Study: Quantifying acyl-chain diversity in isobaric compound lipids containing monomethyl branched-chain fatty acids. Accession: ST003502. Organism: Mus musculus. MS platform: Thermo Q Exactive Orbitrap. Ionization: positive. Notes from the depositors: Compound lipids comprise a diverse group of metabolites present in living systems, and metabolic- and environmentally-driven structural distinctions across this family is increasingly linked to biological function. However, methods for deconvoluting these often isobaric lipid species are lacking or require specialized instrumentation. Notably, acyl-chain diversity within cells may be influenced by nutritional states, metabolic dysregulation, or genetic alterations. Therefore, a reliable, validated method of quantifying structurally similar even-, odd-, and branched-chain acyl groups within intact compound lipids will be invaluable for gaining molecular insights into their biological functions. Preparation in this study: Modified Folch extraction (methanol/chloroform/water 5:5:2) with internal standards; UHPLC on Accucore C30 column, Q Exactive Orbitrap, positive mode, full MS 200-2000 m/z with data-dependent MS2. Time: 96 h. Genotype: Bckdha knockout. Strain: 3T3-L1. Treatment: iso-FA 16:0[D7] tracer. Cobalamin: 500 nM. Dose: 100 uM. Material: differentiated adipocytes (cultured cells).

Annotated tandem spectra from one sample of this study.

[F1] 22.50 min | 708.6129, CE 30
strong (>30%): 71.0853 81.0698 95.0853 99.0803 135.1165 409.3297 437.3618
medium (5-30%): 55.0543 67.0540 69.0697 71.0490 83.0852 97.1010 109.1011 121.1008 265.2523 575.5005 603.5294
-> triacylglycerol; TG 40:2; C43H78O6; [M+NH4]+. Sum composition; the individual chains are not resolved.
Annotated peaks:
  55.0543 C4H7+
  67.0540 C5H7+
  69.0697 C5H9+
  71.0490 C4H7O+
  71.0853 C5H11+
  81.0698 C6H9+
  83.0852 C6H11+
  95.0853 C7H11+
  97.1010 C7H13+
  99.0803 C6H11O+
  109.1011 C8H13+
  121.1008 C9H13+
  135.1165 C10H15+
  265.2523 C18H33O+
  409.3297 C25H45O4+
  437.3618 C27H49O4+
  575.5005 C37H67O4+ (loss of C6H15NO2)

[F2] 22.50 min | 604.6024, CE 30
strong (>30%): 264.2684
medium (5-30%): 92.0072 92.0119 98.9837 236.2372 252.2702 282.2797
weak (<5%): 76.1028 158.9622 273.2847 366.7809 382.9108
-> Lipid: Cer 18:1;O2/22:0 (C40H79NO3, [M+H-H2O]+).
Annotated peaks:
  236.2372 C16H30N+
  264.2684 C18H34N+

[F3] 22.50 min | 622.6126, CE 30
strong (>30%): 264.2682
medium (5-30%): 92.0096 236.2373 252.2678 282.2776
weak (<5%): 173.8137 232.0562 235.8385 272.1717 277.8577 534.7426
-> Fragments are those of a ceramide. Mass fits Cer 18:1;O2/22:0, C40H79NO3, as [M+H]+.
Annotated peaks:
  236.2373 C16H30N+
  252.2678 C17H34N+
  264.2682 C18H34N+
  282.2776 C18H36NO+

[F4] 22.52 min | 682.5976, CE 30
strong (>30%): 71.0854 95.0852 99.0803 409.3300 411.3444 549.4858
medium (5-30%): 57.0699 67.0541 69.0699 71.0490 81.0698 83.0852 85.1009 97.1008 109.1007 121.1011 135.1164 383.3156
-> Level 3: TG 38:1 | C41H76O6 | [M+NH4]+.
Annotated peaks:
  57.0699 C4H9+
  67.0541 C5H7+
  69.0699 C5H9+
  71.0490 C4H7O+
  71.0854 C5H11+
  81.0698 C6H9+
  83.0852 C6H11+
  85.1009 C6H13+
  95.0852 C7H11+
  97.1008 C7H13+
  99.0803 C6H11O+
  109.1007 C8H13+
  121.1011 C9H13+
  135.1164 C10H15+
  383.3156 C23H43O4+
  409.3300 C25H45O4+
  411.3444 C25H47O4+
  549.4858 C35H65O4+ (loss of C6H15NO2)

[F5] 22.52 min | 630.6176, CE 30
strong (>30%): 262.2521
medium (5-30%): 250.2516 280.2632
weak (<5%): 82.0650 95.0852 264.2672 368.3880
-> The ion is C42H80NO2+. Likely class: Fatty Acyls. (p = 1.00).
Annotated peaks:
  250.2516 C17H32N+
  262.2521 C18H32N+
  280.2632 C18H34NO+

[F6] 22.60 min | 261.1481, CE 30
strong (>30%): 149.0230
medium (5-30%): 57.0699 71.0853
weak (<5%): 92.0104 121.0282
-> The ion is C16H21O3+. Likely class: Benzene and substituted derivatives. (p = 1.00).
Annotated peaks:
  57.0699 C4H9+
  71.0853 C5H11+ (loss of C11H10O3)
  149.0230 C8H5O3+ (loss of C8H16)

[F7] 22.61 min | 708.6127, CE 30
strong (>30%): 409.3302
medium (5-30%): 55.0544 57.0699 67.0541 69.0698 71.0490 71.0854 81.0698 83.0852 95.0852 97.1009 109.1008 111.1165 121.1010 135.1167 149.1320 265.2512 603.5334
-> C43H82NO6+; most likely C43H78O6 as [M+NH4]+. No structure assigned. Likely class: Glycerolipids. (p = 0.99).
Annotated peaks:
  55.0544 C4H7+
  57.0699 C4H9+
  67.0541 C5H7+
  69.0698 C5H9+
  71.0490 C4H7O+
  71.0854 C5H11+
  81.0698 C6H9+
  83.0852 C6H11+
  95.0852 C7H11+
  97.1009 C7H13+
  109.1008 C8H13+
  111.1165 C8H15+
  121.1010 C9H13+
  135.1167 C10H15+
  149.1320 C11H17+
  265.2512 C18H33O+
  409.3302 C25H45O4+
  603.5334 C39H71O4+ (loss of C4H11NO2)

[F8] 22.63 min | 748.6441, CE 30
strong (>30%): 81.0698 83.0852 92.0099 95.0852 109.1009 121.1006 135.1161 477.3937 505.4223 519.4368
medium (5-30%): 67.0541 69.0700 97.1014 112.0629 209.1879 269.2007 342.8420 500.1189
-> C46H86NO6+; most likely C46H82O6 as [M+NH4]+. No structure assigned. Likely class: Glycerolipids. (p = 0.98).
Annotated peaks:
  67.0541 C5H7+
  69.0700 C5H9+
  81.0698 C6H9+
  83.0852 C6H11+
  95.0852 C7H11+
  97.1014 C7H13+
  109.1009 C8H13+
  121.1006 C9H13+
  135.1161 C10H15+
  477.3937 C30H53O4+
  505.4223 C32H57O4+

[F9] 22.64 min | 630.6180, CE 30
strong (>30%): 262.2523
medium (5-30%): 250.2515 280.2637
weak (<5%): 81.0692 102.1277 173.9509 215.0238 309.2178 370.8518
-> The ion is C42H80NO2+. (p = 1.00).
Annotated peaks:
  250.2515 C17H32N+
  262.2523 C18H32N+
  280.2637 C18H34NO+

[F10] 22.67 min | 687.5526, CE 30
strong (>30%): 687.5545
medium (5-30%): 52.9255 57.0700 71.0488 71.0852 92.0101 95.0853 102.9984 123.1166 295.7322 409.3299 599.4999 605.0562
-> Ion formula probably C41H76NaO6+.
Annotated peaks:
  57.0700 C4H9+
  71.0488 C4H7O+
  71.0852 C5H11+
  95.0853 C7H11+
  123.1166 C9H15+
  409.3299 C25H45O4+
  687.5545 precursor

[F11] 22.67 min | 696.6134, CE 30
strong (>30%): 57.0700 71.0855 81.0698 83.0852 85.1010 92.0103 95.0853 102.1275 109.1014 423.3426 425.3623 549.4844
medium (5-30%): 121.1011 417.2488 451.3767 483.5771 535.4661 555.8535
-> The ion is C42H82NO6+. Likely class: Glycerolipids. (p = 1.00).
Annotated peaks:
  57.0700 C4H9+
  71.0855 C5H11+
  81.0698 C6H9+
  83.0852 C6H11+
  85.1010 C6H13+
  95.0853 C7H11+
  109.1014 C8H13+
  121.1011 C9H13+
  425.3623 C26H49O4+
  451.3767 C28H51O4+
  549.4844 C35H65O4+ (loss of C7H17NO2)

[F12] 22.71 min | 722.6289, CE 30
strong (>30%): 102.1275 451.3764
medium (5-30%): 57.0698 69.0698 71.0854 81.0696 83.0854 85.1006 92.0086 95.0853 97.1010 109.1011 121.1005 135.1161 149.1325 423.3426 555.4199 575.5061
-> The ion is C44H84NO6+. Likely class: Glycerolipids. (p = 0.95).
Annotated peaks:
  57.0698 C4H9+
  69.0698 C5H9+
  71.0854 C5H11+
  81.0696 C6H9+
  83.0854 C6H11+
  85.1006 C6H13+
  95.0853 C7H11+
  97.1010 C7H13+
  109.1011 C8H13+
  121.1005 C9H13+
  135.1161 C10H15+
  149.1325 C11H17+
  451.3764 C28H51O4+

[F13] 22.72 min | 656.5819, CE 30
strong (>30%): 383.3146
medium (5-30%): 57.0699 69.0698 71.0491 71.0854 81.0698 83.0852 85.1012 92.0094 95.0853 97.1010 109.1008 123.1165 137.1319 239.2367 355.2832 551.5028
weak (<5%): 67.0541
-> C39H78NO6+; most likely C39H74O6 as [M+NH4]+. No structure assigned. Likely class: Glycerolipids. (p = 0.99).
Annotated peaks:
  57.0699 C4H9+
  69.0698 C5H9+
  71.0491 C4H7O+
  71.0854 C5H11+
  81.0698 C6H9+
  83.0852 C6H11+
  85.1012 C6H13+
  95.0853 C7H11+
  97.1010 C7H13+
  109.1008 C8H13+
  123.1165 C9H15+
  137.1319 C10H17+
  239.2367 C16H31O+
  355.2832 C21H39O4+
  383.3146 C23H43O4+
  551.5028 C35H67O4+ (loss of C4H11NO2)

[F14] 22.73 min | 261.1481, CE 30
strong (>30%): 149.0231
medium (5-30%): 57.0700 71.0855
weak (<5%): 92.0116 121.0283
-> The ion is C16H21O3+. Likely class: Benzene and substituted derivatives. (p = 1.00).
Annotated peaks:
  57.0700 C4H9+
  71.0855 C5H11+ (loss of C11H10O3)
  149.0231 C8H5O3+ (loss of C8H16)

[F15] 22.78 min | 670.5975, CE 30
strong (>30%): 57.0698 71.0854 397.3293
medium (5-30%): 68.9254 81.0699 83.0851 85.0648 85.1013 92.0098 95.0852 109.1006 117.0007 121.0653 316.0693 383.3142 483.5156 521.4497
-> C40H80NO6+; most likely C40H76O6 as [M+NH4]+. No structure assigned. Likely class: Glycerolipids. (p = 0.95).
Annotated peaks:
  57.0698 C4H9+
  71.0854 C5H11+
  81.0699 C6H9+
  83.0851 C6H11+
  85.0648 C5H9O+
  85.1013 C6H13+
  95.0852 C7H11+
  109.1006 C8H13+
  121.0653 C8H9O+
  383.3142 C23H43O4+
  397.3293 C24H45O4+

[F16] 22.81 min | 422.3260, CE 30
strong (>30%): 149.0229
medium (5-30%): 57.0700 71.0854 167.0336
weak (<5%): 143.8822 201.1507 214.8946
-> C25H44NO4+; most likely C25H40O4 as [M+NH4]+. No structure assigned. Likely class: Benzene and substituted derivatives. (p = 0.94).
Annotated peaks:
  57.0700 C4H9+
  71.0854 C5H11+
  149.0229 C8H5O3+
  167.0336 C8H7O4+

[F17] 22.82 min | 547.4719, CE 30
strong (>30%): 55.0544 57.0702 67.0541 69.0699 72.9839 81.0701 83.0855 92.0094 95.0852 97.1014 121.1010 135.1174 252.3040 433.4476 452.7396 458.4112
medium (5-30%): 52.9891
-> The ion is C35H63O4+. Likely class: Glycerolipids. (p = 0.97).
Annotated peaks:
  55.0544 C4H7+
  57.0702 C4H9+
  67.0541 C5H7+
  69.0699 C5H9+
  81.0701 C6H9+
  83.0855 C6H11+
  95.0852 C7H11+
  97.1014 C7H13+
  121.1010 C9H13+
  135.1174 C10H15+
  458.4112 C31H54O2+•

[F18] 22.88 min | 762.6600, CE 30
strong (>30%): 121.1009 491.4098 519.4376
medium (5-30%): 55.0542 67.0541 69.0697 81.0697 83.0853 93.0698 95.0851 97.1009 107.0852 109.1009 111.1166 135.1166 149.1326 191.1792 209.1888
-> [M+NH4]+ of TG 44:3, C47H84O6 (rule-based lipid annotation).
Annotated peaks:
  55.0542 C4H7+
  67.0541 C5H7+
  69.0697 C5H9+
  81.0697 C6H9+
  83.0853 C6H11+
  93.0698 C7H9+
  95.0851 C7H11+
  97.1009 C7H13+
  107.0852 C8H11+
  109.1009 C8H13+
  111.1166 C8H15+
  121.1009 C9H13+
  135.1166 C10H15+
  149.1326 C11H17+
  191.1792 C14H23+
  209.1888 C14H25O+
  491.4098 C31H55O4+
  519.4376 C33H59O4+

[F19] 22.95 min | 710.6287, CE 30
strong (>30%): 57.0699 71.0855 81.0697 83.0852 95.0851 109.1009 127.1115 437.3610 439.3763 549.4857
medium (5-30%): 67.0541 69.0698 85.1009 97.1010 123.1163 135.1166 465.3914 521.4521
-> triacylglycerol; TG 40:1; C43H80O6; [M+NH4]+.
Annotated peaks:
  57.0699 C4H9+
  67.0541 C5H7+
  69.0698 C5H9+
  71.0855 C5H11+
  81.0697 C6H9+
  83.0852 C6H11+
  85.1009 C6H13+
  95.0851 C7H11+
  97.1010 C7H13+
  109.1009 C8H13+
  123.1163 C9H15+
  127.1115 C8H15O+
  135.1166 C10H15+
  437.3610 C27H49O4+
  439.3763 C27H51O4+
  465.3914 C29H53O4+
  549.4857 C35H65O4+ (loss of C8H19NO2)

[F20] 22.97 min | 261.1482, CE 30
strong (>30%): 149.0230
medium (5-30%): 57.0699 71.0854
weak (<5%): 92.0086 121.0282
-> The ion is C16H21O3+. Likely class: Benzene and substituted derivatives. (p = 1.00).
Annotated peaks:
  57.0699 C4H9+
  71.0854 C5H11+ (loss of C11H10O3)
  149.0230 C8H5O3+ (loss of C8H16)
